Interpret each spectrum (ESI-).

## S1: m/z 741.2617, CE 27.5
(163.0401) 999 = C9H7O3-; (119.0501) 452 = C8H7O-; (325.0932) 205 = C15H17O8-
Result: The ion is C34H45O18-. Estimated probability 0.98.

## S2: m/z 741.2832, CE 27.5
(153.0557) 999 = C8H9O3-; (315.1088) 376 = C14H19O8-; (123.0451) 182 = C7H7O2-; (425.1674) 64 = C17H29O12-
Result: Formula only (level 4): ion C31H49O20-; adduct uncertain.

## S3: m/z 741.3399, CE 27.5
(340.1555) 999 = C20H22NO4-; (325.1323) 963 = C19H19NO4-•; (310.1089) 326 = C18H16NO4-; (267.0663) 56 = C16H11O4-; (400.1776) 51 = C22H26NO6-; (326.1410) 23
Result: Likely formula C42H50N2O10 ([M-H]-, ion C42H49N2O10-). Estimated probability 0.91.

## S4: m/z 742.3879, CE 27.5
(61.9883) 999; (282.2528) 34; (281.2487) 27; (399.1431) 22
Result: No annotation.

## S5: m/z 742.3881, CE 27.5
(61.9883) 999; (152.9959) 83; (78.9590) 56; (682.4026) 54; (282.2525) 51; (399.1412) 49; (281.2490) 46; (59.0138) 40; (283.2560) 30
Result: No confident match or formula.

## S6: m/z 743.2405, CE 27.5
(173.0455) 999 = C7H9O5-; (367.1037) 474 = C17H19O9-; (217.0354) 370 = C8H9O7-; (155.0350) 229 = C7H7O4-; (127.0400) 214 = C6H7O3-; (193.0507) 169 = C10H9O4-; (93.0345) 111 = C6H5O-; (111.0451) 108 = C6H7O2-; (134.0373) 107 = C8H6O2-•; (191.0562) 102 = C7H11O6-; (199.0249) 90 = C8H7O6-; (137.0244) 61 = C7H5O3-; (83.0502) 59 = C5H7O-; (72.9930) 55 = C2HO3-; (743.2393) 37 = C33H43O19- precursor; (115.0399) 31; (149.0605) 23; (71.0137) 22; (129.0557) 22
Result: Likely formula C33H44O19 ([M-H]-, ion C33H43O19-). Estimated probability 0.96.

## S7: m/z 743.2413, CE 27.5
(127.0400) 999 = C6H7O3-; (155.0350) 754 = C7H7O4-; (199.0250) 704 = C8H7O6-; (111.0451) 429 = C6H7O2-; (363.0725) 293 = C17H15O9-; (163.0394) 74 = C9H7O3-; (137.0247) 68 = C7H5O3-; (217.0353) 55 = C8H9O7-; (81.0344) 32
Result: Best ion formula, uncertain: C33H43O19-. Estimated probability 0.89.

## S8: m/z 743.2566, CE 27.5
(205.0507) 999 = C11H9O4-; (190.0273) 464 = C10H6O4-•; (223.0612) 259 = C11H11O5-; (164.0479) 241 = C9H8O3-•; (191.0715) 179 = C11H11O3-; (743.2505) 142 = C37H43O16- precursor; (179.0714) 83 = C10H11O3-; (367.1038) 71 = C17H19O9-; (149.0244) 56 = C8H5O3-; (176.0477) 53; (191.0352) 53 = C10H7O4-; (175.0032) 51; (567.2819) 48; (563.1766) 47 = C27H31O13-; (209.0457) 38; (101.0242) 32; (208.0378) 32; (71.0138) 28; (146.0371) 27; (85.0294) 25; (59.0138) 23; (151.0399) 21; (113.0244) 20; (163.0401) 20
Result: Likely formula C37H44O16 ([M-H]-, ion C37H43O16-). Class: Lignan glycosides. Estimated probability 0.99.

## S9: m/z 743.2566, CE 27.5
(743.2560) 999 = C37H43O16- precursor; (205.0507) 763 = C11H9O4-; (190.0273) 431 = C10H6O4-•; (179.0712) 281 = C10H11O3-; (164.0481) 229 = C9H8O3-•; (223.0613) 193 = C11H11O5-; (191.0715) 146 = C11H11O3-; (367.1042) 129 = C17H19O9-; (146.0371) 99 = C9H6O2-•; (195.0664) 80 = C10H11O4-; (165.0554) 70 = C9H9O3-; (180.0423) 67; (265.0723) 65 = C13H13O6-; (149.0244) 59 = C8H5O3-; (161.0607) 59 = C10H9O2-; (194.0215) 52; (175.0394) 42 = C10H7O3-; (71.0136) 41 = C3H3O2-; (176.0477) 41; (353.0883) 40 = C16H17O9-; (59.0138) 39 = C2H3O2-; (193.0510) 37 = C10H9O4-; (191.0357) 36 = C10H7O4-; (209.0451) 36 = C10H9O5-; (221.0807) 36; (206.0592) 35; (123.0448) 34 = C7H7O2-; (175.0038) 21
Result: Likely formula C37H44O16 ([M-H]-, ion C37H43O16-). Estimated probability 0.98.

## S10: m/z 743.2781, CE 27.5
(521.2034) 999 = C26H33O11-; (491.1930) 869 = C25H31O10-; (503.1940) 377 = C26H31O10-; (329.1398) 263 = C19H21O5-; (476.1691) 243 = C24H28O10-•; (341.1395) 165 = C20H21O5-; (488.1694) 138 = C25H28O10-•; (59.0138) 107 = C2H3O2-; (133.0145) 106 = C4H5O5-; (101.0246) 100 = C4H5O3-; (326.1162) 94; (71.0138) 70 = C3H3O2-; (327.1228) 66 = C19H19O5-; (355.1198) 59 = C20H19O6-; (113.0245) 32; (282.0896) 27; (491.1202) 25; (85.0295) 24; (315.1250) 23; (281.0823) 22; (314.1161) 21
Result: Likely formula C32H44O16 ([M+CH3COO]-, ion C34H47O18-). Estimated probability 0.94.

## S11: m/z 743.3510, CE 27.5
(59.0138) 999 = C2H3O2-; (699.3607) 878 = C35H55O14-; (639.3395) 171 = C33H51O12-; (71.0138) 160 = C3H3O2-; (101.0245) 138 = C4H5O3-; (113.0246) 116 = C5H5O3-; (495.2970) 102 = C27H43O8-; (205.0510) 99 = C11H9O4-; (85.0295) 93 = C4H5O2-; (165.0557) 78 = C9H9O3-; (150.0321) 69; (73.0295) 62 = C3H5O2-; (164.0480) 62; (161.0455) 57 = C6H9O5-; (190.0277) 55; (223.0610) 53 = C11H11O5-; (89.0245) 48 = C3H5O3-; (265.0719) 45 = C13H13O6-; (333.2437) 45 = C21H33O3-; (96.9601) 38; (193.0507) 23; (83.0139) 21; (99.0086) 20
Result: Likely formula C36H56O16 ([M-H]-, ion C36H55O16-). Estimated probability 0.95.

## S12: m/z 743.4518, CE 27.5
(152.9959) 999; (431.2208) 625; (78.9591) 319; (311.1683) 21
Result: No annotation.

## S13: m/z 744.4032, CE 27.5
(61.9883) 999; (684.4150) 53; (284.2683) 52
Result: Unassigned.

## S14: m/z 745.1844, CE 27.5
(222.0172) 999 = C10H6O6-•; (385.0781) 858 = C16H17O11-; (206.9937) 599; (197.0464) 64 = C9H9O5-; (359.1001) 55 = C15H19O10-; (208.0010) 38; (370.0528) 37; (179.0353) 32
Result: Ion C31H37O21-; neutral C31H38O21, RDBE 13; structure open.

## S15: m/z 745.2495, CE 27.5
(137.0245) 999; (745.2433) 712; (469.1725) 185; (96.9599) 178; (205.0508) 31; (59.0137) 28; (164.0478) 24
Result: Not annotated.

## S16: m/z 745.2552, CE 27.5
(191.0562) 999 = C7H11O6-; (745.2574) 620 = C33H45O19- precursor; (193.0507) 180 = C10H9O4-; (93.0346) 124 = C6H5O-; (163.0400) 111 = C9H7O3-; (59.0138) 104 = C2H3O2-; (173.0456) 77 = C7H9O5-; (119.0501) 57 = C8H7O-; (134.0376) 53; (71.0138) 47 = C3H3O2-; (85.0294) 46 = C4H5O2-; (305.1244) 43 = C13H21O8-; (178.0268) 30
Result: Likely formula C33H46O19 ([M-H]-, ion C33H45O19-). Estimated probability 0.74.

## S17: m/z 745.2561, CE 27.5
(191.0564) 999 = C7H11O6-; (745.2572) 882 = C33H45O19- precursor; (173.0456) 590 = C7H9O5-; (193.0503) 227 = C10H9O4-; (93.0346) 170 = C6H5O-; (59.0139) 98 = C2H3O2-; (247.0988) 72 = C14H15O4-; (134.0371) 71; (149.0607) 57 = C9H9O2-; (85.0296) 56 = C4H5O2-; (71.0137) 54 = C3H3O2-; (155.0349) 52 = C7H7O4-; (178.0270) 49; (101.0245) 46 = C4H5O3-; (111.0451) 46 = C6H7O2-; (291.0869) 45 = C15H15O6-; (203.0825) 40; (113.0245) 38; (137.0243) 37; (571.2048) 36; (395.1554) 34; (305.1237) 22
Result: Likely formula C33H46O19 ([M-H]-, ion C33H45O19-). Estimated probability 0.75.

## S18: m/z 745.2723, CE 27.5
(59.0138) 999 = C2H3O2-; (165.0555) 678 = C9H9O3-; (745.2728) 666 = C37H45O16- precursor; (89.0244) 663 = C3H5O3-; (71.0138) 480 = C3H3O2-; (339.0877) 392 = C19H15O6-; (101.0246) 332 = C4H5O3-; (150.0323) 317 = C8H6O3-•; (113.0245) 261 = C5H5O3-; (369.1358) 261 = C21H21O6-; (119.0348) 243 = C4H7O4-; (179.0561) 207 = C6H11O6-; (195.0665) 194 = C10H11O4-; (354.1115) 141 = C20H18O6-•; (323.0915) 123 = C19H15O5-; (85.0294) 116 = C4H5O2-; (517.1868) 97 = C30H29O8-; (164.0476) 96; (191.0556) 95 = C7H11O6-; (205.0508) 49 = C11H9O4-; (149.0245) 44 = C8H5O3-; (583.2213) 44 = C31H35O11-; (701.3372) 36; (338.1142) 33; (161.0459) 29; (131.0347) 27; (311.0945) 27; (149.0468) 25
Result: Likely formula C37H46O16 ([M-H]-, ion C37H45O16-). Estimated probability 0.96.

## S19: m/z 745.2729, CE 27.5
(583.2196) 999 = C31H35O11-; (165.0557) 986 = C9H9O3-; (150.0322) 454 = C8H6O3-•; (151.0402) 311 = C8H7O3-; (535.1979) 258 = C30H31O9-; (181.0508) 231 = C9H9O4-; (195.0664) 221 = C10H11O4-; (387.1453) 194 = C21H23O7-; (149.0243) 118 = C8H5O3-; (190.0637) 112 = C11H10O3-•; (164.0479) 108 = C9H8O3-•; (180.0428) 106 = C9H8O4-•; (745.2628) 77; (136.0166) 72; (372.1225) 72; (122.0377) 69; (166.0269) 69; (135.0452) 59 = C8H7O2-; (357.1353) 50 = C20H21O6-; (357.0977) 44 = C19H17O7-; (565.2097) 44 = C31H33O10-; (59.0138) 43 = C2H3O2-; (71.0138) 42 = C3H3O2-; (175.0396) 40 = C10H7O3-; (490.1666) 38; (89.0242) 31; (342.1102) 20; (356.1269) 20
Result: Likely formula C37H46O16 ([M-H]-, ion C37H45O16-). Estimated probability 0.97.

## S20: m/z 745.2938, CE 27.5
(361.1661) 999 = C20H25O6-; (523.2191) 394 = C26H35O11-; (346.1423) 142 = C19H22O6-•; (165.0554) 70 = C9H9O3-; (122.0372) 25
Result: Likely formula C32H46O16 ([M+CH3COO]-, ion C34H49O18-). Estimated probability 0.99.
Ranked candidates for C32H46O16 [M+CH3COO]-: Secoisolariciresinol diglucoside, COc1cc(CC(COC2OC(CO)C(O)C(O)C2O)C(COC2OC(CO)C(O)C(O)C2O)Cc2ccc(O)c(OC)c2)ccc1O, p=0.14 | COc1cc(CC(CO)C(CO)Cc2ccc(OC3OC(CO)C(O)C(O)C3O)c(OC)c2)ccc1OC1OC(CO)C(O)C(O)C1O (in silico), p=0.10 | something else, p=0.76

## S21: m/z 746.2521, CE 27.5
(368.0986) 999 = C16H18NO9-; (144.0454) 819 = C9H6NO-; (146.0246) 336; (176.0716) 270 = C10H10NO2-; (158.0611) 189 = C10H8NO-; (186.0558) 151 = C11H8NO2-; (204.0664) 134 = C11H10NO3-; (162.0562) 91 = C9H8NO2-; (59.0138) 78 = C2H3O2-; (350.0877) 48 = C16H16NO8-; (160.0403) 42 = C9H6NO2-; (230.0455) 40 = C12H8NO4-; (116.0506) 35; (174.0557) 33; (130.0658) 31
Result: The ion is best explained as C32H44NO19-.

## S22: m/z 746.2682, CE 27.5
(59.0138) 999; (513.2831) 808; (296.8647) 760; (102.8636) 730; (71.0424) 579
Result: No annotation.

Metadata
Source given for the study: Coptis chinensis
Instrument: Q Exactive
Data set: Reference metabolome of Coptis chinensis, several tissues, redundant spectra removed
